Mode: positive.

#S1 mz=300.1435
101.0597; 73 <C5H9O2+>
121.0648; 953 <C8H9O+>
136.0620; 61
144.0657; 75 <C6H10NO3+>
150.0916; 132 <C9H12NO+>
162.0765; 73 <C6H12NO4+>
264.1230; 95 <C14H18NO4+>
282.1335; 1000 <C14H20NO5+>
283.1345; 81
300.1469; 216 <C14H22NO6+ precursor>
Assignment: Likely formula C14H21NO6 ([M+H]+, ion C14H22NO6+). RT 0.4 min.
Chance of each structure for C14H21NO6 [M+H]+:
Oc1ccc(CCNCC2(O)OCC(O)C(O)C2O)cc1 (in silico), p=6%
OCC1OC(O)(CNCCc2ccc(O)cc2)C(O)C1O (in silico), p=5%
other, p=89%

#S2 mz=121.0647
53.0392; 36 <C4H5+>
78.9972; 32
81.0449; 33
91.0543; 266 <C7H7+>
93.0699; 436 <C7H9+>
95.0492; 157 <C6H7O+>
97.0077; 150
103.0542; 365 <C8H7+>
112.0393; 43
121.0648; 1000 <C8H9O+ precursor>
Assignment: The ion is C8H9O+. RT 0.4 min.

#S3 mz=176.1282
70.0655; 104 <C4H8N+>
86.0600; 63 <C4H8NO+>
88.0757; 245 <C4H10NO+>
101.0597; 284 <C5H9O2+>
116.1070; 288 <C6H14NO+>
130.0864; 123 <C6H12NO2+>
134.1175; 1000 <C6H16NO2+>
158.1176; 797 <C8H16NO2+>
160.0755; 100
176.1281; 389 <C8H18NO3+ precursor>
Assignment: Likely formula C8H17NO3 ([M+H]+, ion C8H18NO3+). RT 0.4 min.
Chance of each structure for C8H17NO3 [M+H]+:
N,N-bis(3-hydroxypropyl)acetamide, CC(=O)N(CCCO)CCCO, p=32%
other, p=68%

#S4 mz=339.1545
83.0492; 51 <C5H7O+>
127.9382; 44
160.0757; 1000 <C10H10NO+>
161.0789; 47
174.0755; 88 <C7H12NO4+>
201.1023; 159 <C12H13N2O+>
292.1191; 67
304.1171; 146 <C16H18NO5+>
321.1426; 116
339.1557; 299 <C16H23N2O6+ precursor>
Assignment: Likely formula C16H22N2O6 ([M+H]+, ion C16H23N2O6+). RT 0.5 min.
Chance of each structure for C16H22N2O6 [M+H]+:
Oc1ccc2[nH]cc(CCNCC3(O)OCC(O)C(O)C3O)c2c1, p=11%
OCC1OC(O)C(NCCc2c[nH]c3ccc(O)cc23)C(O)C1O (in silico), p=4%
OCC1OC(NCCc2c[nH]c3ccc(O)cc23)C(O)C(O)C1O (in silico), p=4%
other, p=81%

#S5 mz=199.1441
137.1074; 131 <C8H13N2+>
151.1229; 128 <C9H15N2+>
152.1308; 58
153.1387; 58 <C9H17N2+>
163.0869; 42
181.0990; 57
181.1335; 1000 <C10H17N2O+>
182.1371; 50
199.1440; 694 <C10H19N2O2+ precursor>
Assignment: The ion is C10H19N2O2+. RT 0.5 min.

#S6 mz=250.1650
100.1121; 75 <C6H14N+>
176.0919; 140 <C7H14NO4+>
214.1438; 119 <C11H20NO3+>
232.1173; 50
232.1544; 1000 <C11H22NO4+>
233.1576; 85
250.1652; 90 <C11H24NO5+ precursor>
Assignment: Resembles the [M+H]+ spectrum of *NC(C=O)C(O)C(O)C(O)CO with * = one 10:1 alkyl chain (m/z 318.2275); the precursor differs by -C5H8. So [M+H]+ of C11H23NO5. Treat the relationship as a lead only. RT 0.5 min.

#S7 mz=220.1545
60.0449; 56 <C2H6NO+>
86.0965; 44 <C5H12N+>
88.1121; 58 <C5H14N+>
100.1119; 50 <C6H14N+>
130.1224; 51 <C7H16NO+>
146.0812; 328 <C6H12NO3+>
184.1332; 47 <C10H18NO2+>
202.1436; 1000 <C10H20NO3+>
203.1475; 74
220.1538; 155 <C10H22NO4+ precursor>
Assignment: Likely formula C10H21NO4 ([M+H]+, ion C10H22NO4+). RT 0.5 min.

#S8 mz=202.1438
72.0447; 60 <C3H6NO+>
86.0961; 79 <C5H12N+>
100.0756; 53 <C5H10NO+>
128.0702; 48 <C6H10NO2+>
130.0862; 74 <C6H12NO2+>
142.1228; 86 <C8H16NO+>
146.0811; 507 <C6H12NO3+>
178.9698; 110
184.1328; 75 <C10H18NO2+>
202.1436; 1000 <C10H20NO3+ precursor>
Assignment: The ion is C10H20NO3+. RT 0.5 min.

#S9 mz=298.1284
91.0542; 171 <C7H7+>
120.0810; 436 <C8H10N+>
131.0576; 177
132.0807; 308 <C9H10N+>
156.0807; 175 <C11H10N+>
216.1025; 174 <C13H14NO2+>
234.1121; 1000 <C13H16NO3+>
252.1236; 160 <C13H18NO4+>
262.1071; 774 <C14H16NO4+>
280.1187; 772 <C14H18NO5+>
Assignment: Level 3: related to the [M+H]+ ion of a known compound, O=CC(NC(Cc1ccccc1)C(=O)O)C(O)C(O)C(O)CO, with -CH2O (-30.0106 Da). So [M+H]+ of C14H19NO6. The link is tentative. RT 0.5 min.

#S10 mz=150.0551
94.0652; 18 <C6H8N+>
95.0494; 25 <C6H7O+>
99.0033; 33
121.0283; 19 <C7H5O2+>
122.0191; 126
122.0600; 139 <C7H8NO+>
132.0037; 32
132.0443; 21 <C8H6NO+>
133.0283; 27 <C8H5O2+>
150.0550; 1000 <C8H8NO2+ precursor>
Assignment: The ion is C8H8NO2+. RT 0.6 min.

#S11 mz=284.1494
87.0437; 32
105.0699; 581 <C8H9+>
122.0962; 43 <C8H12N+>
134.0964; 450 <C9H12N+>
218.0197; 38
248.1284; 139 <C14H18NO3+>
266.1385; 1000 <C14H20NO4+>
267.1418; 77
284.1496; 60 <C14H22NO5+ precursor>
Assignment: Likely formula C14H21NO5 ([M+H]+, ion C14H22NO5+). RT 0.6 min.
Chance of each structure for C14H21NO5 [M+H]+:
3,4,5,6-tetrahydroxy-2-(2-phenylethylamino)hexanal, O=CC(NCCc1ccccc1)C(O)C(O)C(O)CO, p=14%
OCC1OC(O)(CNCCc2ccccc2)C(O)C1O (in silico), p=5%
OC1COC(O)(CNCCc2ccccc2)C(O)C1O (in silico), p=5%
OCC1(O)OC(CNCCc2ccccc2)C(O)C1O, p=3%
other, p=73%

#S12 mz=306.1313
64.0248; 41
143.0315; 1000 <C4H8NaO4+>
144.0783; 118 <C8H11NNa+>
186.0888; 793 <C10H13NNaO+>
216.0990; 250 <C11H15NNaO2+>
270.1096; 224
273.9941; 49
306.1310; 490 <C14H21NNaO5+ precursor>
Assignment: Likely formula C14H21NO5 ([M+Na]+, ion C14H21NNaO5+). RT 0.6 min.
Chance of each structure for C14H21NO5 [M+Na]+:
3,4,5,6-tetrahydroxy-2-(2-phenylethylamino)hexanal, O=CC(NCCc1ccccc1)C(O)C(O)C(O)CO, p=17%
other, p=83%

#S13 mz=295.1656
55.0548; 66 <C4H7+>
83.0491; 48 <C5H7O+>
101.0597; 110 <C5H9O2+>
116.0685; 37
136.0757; 55 <C8H10NO+>
149.9819; 37
193.8894; 40
195.1127; 374 <C10H15N2O2+>
238.2915; 39
295.1653; 1000 <C15H23N2O4+ precursor>
Assignment: The ion is C15H23N2O4+. RT 1.9 min.

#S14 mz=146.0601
91.0542; 96 <C7H7+>
97.0076; 23
119.0491; 300 <C8H7O+>
122.0191; 174
123.0224; 14
124.0149; 221
128.0496; 29 <C9H6N+>
142.0254; 18
146.0599; 1000 <C9H8NO+ precursor>
Assignment: The ion is C9H8NO+. RT 2.6 min.

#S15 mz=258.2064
71.0495; 42 <C4H7O+>
72.0809; 68 <C4H10N+>
84.0808; 42 <C5H10N+>
87.0439; 106 <C4H7O2+>
140.0683; 101
174.9547; 43
222.1853; 67 <C14H24NO+>
226.1555; 414
240.1958; 521 <C14H26NO2+>
258.2063; 1000 <C14H28NO3+ precursor>
Assignment: Likely formula C14H27NO3 ([M+H]+, ion C14H28NO3+). RT 2.6 min.

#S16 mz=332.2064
100.0756; 89 <C5H10NO+>
101.0596; 101 <C5H9O2+>
109.1011; 42 <C8H13+>
118.0863; 35
137.0962; 155 <C9H13O+>
172.1331; 50 <C9H18NO2+>
236.1645; 125 <C14H22NO2+>
272.1855; 1000 <C14H26NO4+>
273.1889; 78
332.2070; 808 <C16H30NO6+ precursor>
Assignment: The ion is C16H30NO6+. RT 2.7 min.

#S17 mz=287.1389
75.9161; 44
94.0649; 80 <C6H8N+>
122.0599; 582 <C7H8NO+>
140.0704; 829 <C7H10NO2+>
146.0599; 324 <C9H8NO+>
148.0755; 1000 <C9H10NO+>
161.1118; 50
Assignment: The ion is C16H19N2O3+. RT 2.7 min.

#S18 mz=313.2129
107.0492; 113 <C7H7O+>
123.0438; 250 <C7H7O2+>
253.0854; 225
277.1901; 215 <C16H25N2O2+>
283.1277; 89
295.2022; 506 <C16H27N2O3+>
313.2115; 1000 <C16H29N2O4+ precursor>
Assignment: Likely formula C16H28N2O4 ([M+H]+, ion C16H29N2O4+). RT 2.9 min.
Chance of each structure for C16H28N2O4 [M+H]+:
CCCCCCCCc1cn2c(n1)C(O)C(O)C(O)C2CO, p=17%
3-[3,5,6-tris(3-hydroxypropyl)pyrazin-2-yl]propan-1-ol, OCCCc1nc(CCCO)c(CCCO)nc1CCCO, p=8%
3-[3,5,6-tris(3-hydroxypropyl)pyridazin-4-yl]propan-1-ol, OCCCc1nnc(CCCO)c(CCCO)c1CCCO, p=4%
other, p=71%

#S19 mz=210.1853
107.0854; 218 <C8H11+>
121.1010; 117 <C9H13+>
123.0802; 48 <C8H11O+>
133.1011; 53 <C10H13+>
135.1166; 75 <C10H15+>
137.0961; 67 <C9H13O+>
151.1120; 74 <C10H15O+>
175.1479; 77 <C13H19+>
193.1585; 204 <C13H21O+>
210.1851; 1000 <C13H24NO+ precursor>
Assignment: Likely formula C13H23NO ([M+H]+, ion C13H24NO+). RT 3.0 min.

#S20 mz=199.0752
74.0967; 51
129.0695; 69 <C10H9+>
143.0858; 62 <C11H11+>
152.0625; 60 <C12H8+•>
153.0699; 180 <C12H9+>
157.0649; 147 <C11H9O+>
171.0806; 164 <C12H11O+>
176.9819; 59
181.0646; 531 <C13H9O+>
199.0751; 1000 <C13H11O2+ precursor>
Assignment: Likely formula C13H10O2 ([M+H]+, ion C13H11O2+). RT 3.1 min.

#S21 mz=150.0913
79.0544; 16 <C6H7+>
80.0497; 78 <C5H6N+>
83.0492; 22 <C5H7O+>
105.0699; 17 <C8H9+>
106.0651; 311 <C7H8N+>
107.0855; 16 <C8H11+>
122.0192; 27
122.0964; 101 <C8H12N+>
132.0807; 34 <C9H10N+>
150.0914; 1000 <C9H12NO+ precursor>
Assignment: The ion is C9H12NO+. RT 3.2 min.

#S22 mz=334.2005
87.0441; 238 <C4H7O2+>
94.9061; 41
95.0854; 50 <C7H11+>
112.0759; 50 <C6H10NO+>
113.9005; 40
230.1539; 473 <C15H20NO+>
231.1557; 62
248.1645; 182 <C15H22NO2+>
328.0052; 41
334.2013; 1000 <C19H28NO4+ precursor>
Assignment: The ion is C19H28NO4+. RT 3.4 min.

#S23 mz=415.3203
107.0487; 84 <C7H7O+>
133.0647; 1000 <C9H9O+>
145.0643; 258 <C10H9O+>
189.0909; 135 <C12H13O2+>
191.9227; 76
303.1365; 94
321.1486; 220
343.1744; 72
379.3006; 92 <C27H39O+>
Assignment: The ion is C27H43O3+. RT 4.3 min.

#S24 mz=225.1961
55.0548; 54 <C4H7+>
61.0402; 51
83.0857; 68 <C6H11+ (*C1CCCCC1)>
100.1121; 621 <C6H14N+ (*NC1CCCCC1)>
130.8532; 42
143.1172; 82 <C7H15N2O+ (*NC(=O)NC1CCCCC1)>
166.1483; 38
170.9842; 50
177.9756; 47
225.1960; 1000 <C13H25N2O+ precursor>
Assignment: C13H24N2O, seen as [M+H]+; assigned to Dicyclohexylurea, O=C(NC1CCCCC1)NC1CCCCC1. Likely class: Organic carbonic acids and derivatives. RT 4.8 min.
Chance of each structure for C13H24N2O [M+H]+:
Dicyclohexylurea, O=C(NC1CCCCC1)NC1CCCCC1, p=96%
other, p=4%

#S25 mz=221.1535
79.9653; 47
90.9767; 257
94.0293; 49
107.0849; 53 <C8H11+>
119.0855; 73 <C9H11+>
133.1011; 80 <C10H13+>
151.0759; 82 <C9H11O2+>
161.1324; 408 <C12H17+>
175.0274; 60
221.1534; 1000 <C14H21O2+ precursor>
Assignment: The ion is C14H21O2+. RT 5.4 min.

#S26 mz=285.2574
81.0700; 259 <C6H9+>
95.0855; 327 <C7H11+>
109.1012; 243 <C8H13+>
135.1168; 340 <C10H15+>
149.1324; 249 <C11H17+>
161.1325; 239 <C12H17+>
175.1481; 298 <C13H19+>
189.1637; 281 <C14H21+>
203.1796; 206 <C15H23+>
285.2581; 1000 <C21H33+ precursor>
Assignment: The ion is C21H33+. Likely class: Steroids and steroid derivatives. RT 5.7 min.
Chance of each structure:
pregnanediol, CC(O)C1CCC2C3CCC4CC(O)CCC4(C)C3CCC12C as [M+H-2H2O]+, p=41%
5alpha-pregnene-3beta-ol, C=CC1CCC2C3CCC4CC(O)CCC4(C)C3CCC12C as [M+H-H2O]+, p=4%
other, p=55%

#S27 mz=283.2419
81.0700; 76 <C6H9+>
95.0855; 76 <C7H11+>
121.1012; 68 <C9H13+>
135.1169; 69 <C10H15+>
159.1170; 98 <C12H15+>
173.1323; 102 <C13H17+>
187.1481; 73 <C14H19+>
189.1637; 76 <C14H21+>
201.1638; 81 <C15H21+>
283.2420; 1000 <C21H31+ precursor>
Assignment: The ion is C21H31+. RT 6.1 min.
Chance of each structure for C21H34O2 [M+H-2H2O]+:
C=CC1CCC2C3C(O)CC4CC(O)CCC4(C)C3CCC12C, p=16%
C=CC1CCC2C3CCC4CC(O)CCC4(C)C3CC(O)C12C, p=9%
other, p=75%

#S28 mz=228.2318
57.0703; 75 <C4H9+>
58.0134; 37
62.9485; 29
73.9341; 34
88.0759; 128 <C4H10NO+>
95.0854; 44 <C7H11+>
97.1015; 45 <C7H13+>
102.0913; 90 <C5H12NO+>
119.0853; 38
228.2322; 1000 <C14H30NO+ precursor>
Assignment: Tetradecanamide, CCCCCCCCCCCCCC(N)=O or a close isomer (C14H29NO, [M+H]+). Likely class: Fatty Acyls. RT 6.8 min.
Chance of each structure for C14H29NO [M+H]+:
Tetradecanamide, CCCCCCCCCCCCCC(N)=O, p=96%
other, p=4%

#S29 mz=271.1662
103.9431; 38
123.0410; 44
124.0867; 294 <C6H10N3+>
148.0864; 324 <C8H10N3+>
189.1135; 207 <C10H13N4+>
208.9167; 36
213.1113; 47
230.1401; 290 <C12H16N5+>
254.1405; 118 <C14H16N5+>
271.1667; 1000 <C14H19N6+ precursor>
Assignment: Best ion formula, uncertain: C14H19N6+. RT 11.9 min.

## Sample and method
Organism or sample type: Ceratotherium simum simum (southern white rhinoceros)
Mass spectrometer: Q Exactive
Setting: zoo
Method: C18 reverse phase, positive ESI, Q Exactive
Latitude and longitude as deposited: 32.88 N, 117.23 W
Extract: methanol-water (1:1)
Material: feces
Health: healthy
Sex: female
Study: SD Zoo - Rhino fecal samples 2019
MassIVE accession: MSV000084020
